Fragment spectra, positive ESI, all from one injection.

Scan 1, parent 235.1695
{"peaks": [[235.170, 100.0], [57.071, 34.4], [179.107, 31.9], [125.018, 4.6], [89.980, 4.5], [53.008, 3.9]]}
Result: Ion C15H23O2+, likely [M+H]+ of C15H22O2; structure open. tR 0.1 min.
Peak formulas, by exact mass: 57.071: C4H9+ loss of C11H14O2; 179.107: C11H15O2+ loss of C4H8; 235.170: C15H23O2+ precursor
Chance of each structure for C15H22O2 [M+H]+: 3,5-Ditert-butyl-4-hydroxybenzaldehyde, CC(C)(C)c1cc(C=O)cc(C(C)(C)C)c1O 0.41; 3,5-Di-tert-butylsalicylaldehyde, CC(C)(C)c1cc(C=O)c(O)c(C(C)(C)C)c1 0.06; not listed 0.53

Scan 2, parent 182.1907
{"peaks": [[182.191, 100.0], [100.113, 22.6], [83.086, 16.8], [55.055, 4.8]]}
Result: The ion is C12H24N+. tR 1.0 min.
Peak formulas, by exact mass: 55.055: C4H7+ loss of C8H17N; 83.086: C6H11+ loss of C6H13N; 100.113: C6H14N+ loss of C6H10; 182.191: C12H24N+ precursor

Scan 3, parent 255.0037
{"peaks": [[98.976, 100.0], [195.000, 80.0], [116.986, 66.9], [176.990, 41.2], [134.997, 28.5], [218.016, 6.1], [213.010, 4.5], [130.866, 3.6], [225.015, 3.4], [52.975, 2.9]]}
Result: No confident match or formula. tR 1.1 min.

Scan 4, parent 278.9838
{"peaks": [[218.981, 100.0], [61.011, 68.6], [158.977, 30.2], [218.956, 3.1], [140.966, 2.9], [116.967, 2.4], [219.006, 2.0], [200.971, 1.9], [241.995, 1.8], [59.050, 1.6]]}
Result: Unknown. tR 1.2 min.

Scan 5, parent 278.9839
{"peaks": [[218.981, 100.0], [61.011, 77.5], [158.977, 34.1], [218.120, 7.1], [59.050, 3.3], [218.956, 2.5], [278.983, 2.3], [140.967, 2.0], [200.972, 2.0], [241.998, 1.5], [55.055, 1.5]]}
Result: No confident match or formula. tR 1.4 min.

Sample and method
Instrument: Q Exactive HF
Study design: Method validation of native metabolomics, where chymotrypsin is infused post-column to detect protein-small molecule binding. Runs include a cyanobacterial crude extract, blanks, QC and standards or purified compounds tested for binding.
Sample metadata: run type: standard; material: PAINS compound standards
Data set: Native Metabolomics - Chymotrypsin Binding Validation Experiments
